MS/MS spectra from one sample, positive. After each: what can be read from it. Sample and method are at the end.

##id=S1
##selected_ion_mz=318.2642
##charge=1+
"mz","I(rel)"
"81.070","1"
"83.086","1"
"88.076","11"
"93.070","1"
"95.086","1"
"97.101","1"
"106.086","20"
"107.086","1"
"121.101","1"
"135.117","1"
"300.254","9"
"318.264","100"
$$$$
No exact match. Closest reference: a known compound, O=C(CCCCCCCCCO)N(CCO)CCO ([M+H]+ 276.2169), shifted by +42.0470 (+C3H6). (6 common, 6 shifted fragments) Formula C17H35NO4, [M+H]+. Suggests C3H6 more (longer chain). Treat the relationship as a lead only. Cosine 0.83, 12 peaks. RT = 337 s.
Peak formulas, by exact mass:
- m/z 81.070 C6H9+
- m/z 83.086 C6H11+
- m/z 88.076 C4H10NO+
- m/z 93.070 C7H9+
- m/z 95.086 C7H11+
- m/z 97.101 C7H13+
- m/z 106.086 C4H12NO2+
- m/z 107.086 C8H11+
- m/z 135.117 C10H15+
- m/z 300.254 C17H34NO3+ (H2O lost)
- m/z 318.264 precursor

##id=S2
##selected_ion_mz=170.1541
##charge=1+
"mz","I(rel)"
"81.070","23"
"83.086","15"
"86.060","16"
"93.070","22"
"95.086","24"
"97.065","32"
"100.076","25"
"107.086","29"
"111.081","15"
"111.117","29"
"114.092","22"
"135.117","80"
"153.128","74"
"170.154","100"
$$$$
Composition C10H20NO+; not identified further. Estimated probability 1.00. RT = 342 s.
Peak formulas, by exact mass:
- m/z 81.070 C6H9+ (C4H11NO lost)
- m/z 83.086 C6H11+ (C4H9NO lost)
- m/z 86.060 C4H8NO+ (C6H12 lost)
- m/z 93.070 C7H9+ (C3H11NO lost)
- m/z 95.086 C7H11+ (C3H9NO lost)
- m/z 97.065 C6H9O+ (C4H11N lost)
- m/z 100.076 C5H10NO+ (C5H10 lost)
- m/z 107.086 C8H11+ (C2H9NO lost)
- m/z 111.081 C7H11O+ (C3H9N lost)
- m/z 111.117 C8H15+ (C2H5NO lost)
- m/z 114.092 C6H12NO+ (C4H8 lost)
- m/z 135.117 C10H15+ (H2O + NH3 lost)
- m/z 153.128 C10H17O+ (NH3 lost)
- m/z 170.154 precursor

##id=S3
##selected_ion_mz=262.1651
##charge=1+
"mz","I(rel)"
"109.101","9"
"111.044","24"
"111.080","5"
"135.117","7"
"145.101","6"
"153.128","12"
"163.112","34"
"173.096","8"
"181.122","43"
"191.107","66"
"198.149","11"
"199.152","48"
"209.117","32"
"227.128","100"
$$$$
Ion C12H24NO5+, likely [M+NH4]+ of C12H20O5; structure open. Estimated probability 0.96. RT = 342 s.
Structure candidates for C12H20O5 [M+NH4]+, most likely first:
- 4-Oxododecanedioic acid, O=C(O)CCCCCCCC(=O)CCC(=O)O 0.30
- 6-Oxododecanedioic acid, O=C(O)CCCCCC(=O)CCCCC(=O)O 0.04
- not listed 0.66
Peak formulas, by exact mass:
- m/z 109.101 C8H13+
- m/z 111.044 C6H7O2+
- m/z 111.080 C7H11O+
- m/z 135.117 C10H15+
- m/z 145.101 C11H13+
- m/z 153.128 C10H17O+
- m/z 163.112 C11H15O+ (CH9NO4 lost)
- m/z 173.096 C12H13O+ (H11NO4 lost)
- m/z 181.122 C11H17O2+ (CH7NO3 lost)
- m/z 191.107 C12H15O2+ (H9NO3 lost)
- m/z 198.149 C11H20NO2+ (CH2O2 + H2O lost)
- m/z 209.117 C12H17O3+ (2 H2O + NH3 lost)
- m/z 227.128 C12H19O4+ (H2O + NH3 lost)

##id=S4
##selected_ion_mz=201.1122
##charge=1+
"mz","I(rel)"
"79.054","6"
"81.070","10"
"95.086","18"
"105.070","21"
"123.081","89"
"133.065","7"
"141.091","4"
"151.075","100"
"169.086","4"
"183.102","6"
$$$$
Composition C10H17O4+; not identified further. Estimated probability 1.00. RT = 343 s.
Peak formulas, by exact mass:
- m/z 79.054 C6H7+
- m/z 81.070 C6H9+
- m/z 95.086 C7H11+
- m/z 105.070 C8H9+ (C2H8O4 lost)
- m/z 123.081 C8H11O+ (C2H6O3 lost)
- m/z 133.065 C9H9O+ (CH8O3 lost)
- m/z 151.075 C9H11O2+ (CH6O2 lost)
- m/z 183.102 C10H15O3+ (H2O lost)

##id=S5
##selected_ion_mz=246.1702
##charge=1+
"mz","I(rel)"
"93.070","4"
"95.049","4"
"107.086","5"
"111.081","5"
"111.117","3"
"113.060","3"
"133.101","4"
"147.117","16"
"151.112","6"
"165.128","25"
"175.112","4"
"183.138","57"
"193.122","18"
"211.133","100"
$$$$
Ion C12H24NO4+, likely [M+NH4]+ of C12H20O4; structure open. Estimated probability 0.99. RT = 343 s.
Peak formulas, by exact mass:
- m/z 107.086 C8H11+
- m/z 111.081 C7H11O+
- m/z 147.117 C11H15+ (CH9NO4 lost)
- m/z 151.112 C10H15O+ (C2H9NO3 lost)
- m/z 165.128 C11H17O+ (CH7NO3 lost)
- m/z 175.112 C12H15O+ (H9NO3 lost)
- m/z 183.138 C11H19O2+ (CH5NO2 lost)
- m/z 193.122 C12H17O2+ (2 H2O + NH3 lost)
- m/z 211.133 C12H19O3+ (H2O + NH3 lost)

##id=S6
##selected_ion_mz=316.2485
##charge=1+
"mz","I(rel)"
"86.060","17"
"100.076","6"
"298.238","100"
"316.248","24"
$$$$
Composition C17H34NO4+; not identified further. Estimated probability 0.99. RT = 345 s.
Peak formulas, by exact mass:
- m/z 86.060 C4H8NO+
- m/z 100.076 C5H10NO+
- m/z 298.238 C17H32NO3+ (H2O lost)
- m/z 316.248 precursor

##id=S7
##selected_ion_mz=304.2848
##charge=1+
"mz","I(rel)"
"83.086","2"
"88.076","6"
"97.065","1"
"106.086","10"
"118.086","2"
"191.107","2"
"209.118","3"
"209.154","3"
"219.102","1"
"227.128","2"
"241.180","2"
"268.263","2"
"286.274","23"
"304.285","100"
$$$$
Ion C17H38NO3+, likely [M+H]+ of C17H37NO3; structure open. Estimated probability 0.85. RT = 348 s.
Structure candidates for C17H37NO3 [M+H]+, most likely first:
- CCCCCCCCCCCC(O)CN(CCO)CCO (in silico) 0.14
- CCCCCCCCCC(O)CCCN(CCO)CCO (in silico) 0.03
- not listed 0.83
Peak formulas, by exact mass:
- m/z 83.086 C6H11+
- m/z 88.076 C4H10NO+
- m/z 97.065 C6H9O+
- m/z 106.086 C4H12NO2+
- m/z 118.086 C5H12NO2+
- m/z 268.263 C17H34NO+ (2 H2O lost)
- m/z 286.274 C17H36NO2+ (H2O lost)
- m/z 304.285 precursor

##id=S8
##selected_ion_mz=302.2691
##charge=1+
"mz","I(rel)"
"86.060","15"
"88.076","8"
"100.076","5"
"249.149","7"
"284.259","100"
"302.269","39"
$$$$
Composition C17H36NO3+; not identified further. Estimated probability 0.97. RT = 351 s.
Structure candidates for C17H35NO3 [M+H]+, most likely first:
- 2-[2-hydroxytridecyl(dimethyl)azaniumyl]acetate, CCCCCCCCCCCC(O)C[N+](C)(C)CC(=O)[O-] 0.08
- CCCCCCCCCCCC(=O)CN(CCO)CCO (in silico) 0.07
- not listed 0.85
Peak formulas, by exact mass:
- m/z 86.060 C4H8NO+
- m/z 88.076 C4H10NO+
- m/z 100.076 C5H10NO+
- m/z 284.259 C17H34NO2+ (H2O lost)
- m/z 302.269 precursor

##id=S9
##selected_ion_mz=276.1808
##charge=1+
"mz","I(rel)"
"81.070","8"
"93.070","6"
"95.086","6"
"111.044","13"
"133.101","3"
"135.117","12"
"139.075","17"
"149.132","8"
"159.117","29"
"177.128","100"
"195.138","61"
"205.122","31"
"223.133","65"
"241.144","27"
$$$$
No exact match. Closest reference: 4-Oxododecanedioic acid, O=C(O)CCCCCCCC(=O)CCC(=O)O ([M+NH4]+ 262.1649), shifted by +14.0157 (+CH2). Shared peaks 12, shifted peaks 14. So [M+NH4]+ of C13H22O5. The link is tentative. RT = 352 s.
Peak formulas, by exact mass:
- m/z 93.070 C7H9+
- m/z 95.086 C7H11+
- m/z 111.044 C6H7O2+
- m/z 135.117 C10H15+
- m/z 139.075 C8H11O2+
- m/z 149.132 C11H17+
- m/z 159.117 C12H15+
- m/z 177.128 C12H17O+ (CH9NO4 lost)
- m/z 195.138 C12H19O2+ (CH7NO3 lost)
- m/z 205.122 C13H17O2+ (H9NO3 lost)
- m/z 223.133 C13H19O3+ (2 H2O + NH3 lost)
- m/z 241.144 C13H21O4+ (H2O + NH3 lost)

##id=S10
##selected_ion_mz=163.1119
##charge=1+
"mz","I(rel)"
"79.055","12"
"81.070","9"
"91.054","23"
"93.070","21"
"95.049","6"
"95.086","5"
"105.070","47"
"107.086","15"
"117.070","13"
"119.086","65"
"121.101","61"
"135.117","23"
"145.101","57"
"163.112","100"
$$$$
Composition C11H15O+; not identified further. Possibly formed in the source. Estimated probability 1.00. RT = 359 s.
Peak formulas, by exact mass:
- m/z 79.055 C6H7+ (C5H8O lost)
- m/z 81.070 C6H9+ (C5H6O lost)
- m/z 91.054 C7H7+ (C4H8O lost)
- m/z 93.070 C7H9+ (C4H6O lost)
- m/z 95.049 C6H7O+ (C5H8 lost)
- m/z 95.086 C7H11+ (C4H4O lost)
- m/z 105.070 C8H9+ (C3H6O lost)
- m/z 107.086 C8H11+ (C3H4O lost)
- m/z 117.070 C9H9+ (C2H6O lost)
- m/z 119.086 C9H11+ (C2H4O lost)
- m/z 135.117 C10H15+ (CO lost)
- m/z 145.101 C11H13+ (H2O lost)
- m/z 163.112 precursor

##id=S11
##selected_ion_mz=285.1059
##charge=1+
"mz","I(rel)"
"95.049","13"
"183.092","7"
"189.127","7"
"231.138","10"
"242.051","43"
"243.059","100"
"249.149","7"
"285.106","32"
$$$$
Best ion formula, uncertain: C16H17N2OS+. Estimated probability 0.56. RT = 360 s.
Peak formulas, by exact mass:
- m/z 95.049 C6H7O+
- m/z 183.092 C12H11N2+
- m/z 242.051 C13H10N2OS+•
- m/z 243.059 C13H11N2OS+ (C3H6 lost)
- m/z 285.106 precursor

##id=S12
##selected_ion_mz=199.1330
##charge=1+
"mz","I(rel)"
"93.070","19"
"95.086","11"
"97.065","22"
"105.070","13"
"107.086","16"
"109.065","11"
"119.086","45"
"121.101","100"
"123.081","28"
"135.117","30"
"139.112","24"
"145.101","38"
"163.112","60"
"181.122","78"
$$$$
Composition C11H19O3+; not identified further. Estimated probability 1.00. RT = 361 s.
Peak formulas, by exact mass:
- m/z 93.070 C7H9+
- m/z 95.086 C7H11+
- m/z 97.065 C6H9O+
- m/z 105.070 C8H9+ (C3H10O3 lost)
- m/z 107.086 C8H11+ (C3H8O3 lost)
- m/z 109.065 C7H9O+ (C4H10O2 lost)
- m/z 119.086 C9H11+ (C2H8O3 lost)
- m/z 123.081 C8H11O+ (C3H8O2 lost)
- m/z 135.117 C10H15+ (CH2O2 + H2O lost)
- m/z 139.112 C9H15O+ (C2H4O2 lost)
- m/z 145.101 C11H13+ (3 H2O lost)
- m/z 163.112 C11H15O+ (2 H2O lost)
- m/z 181.122 C11H17O2+ (H2O lost)

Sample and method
Source given for the study: Ocean Environmental Samples
Instrument: Q Exactive
Method: Q Exactive LC-MS
Title: 220420 PlumesBlooms EnvMetabOrbi
MassIVE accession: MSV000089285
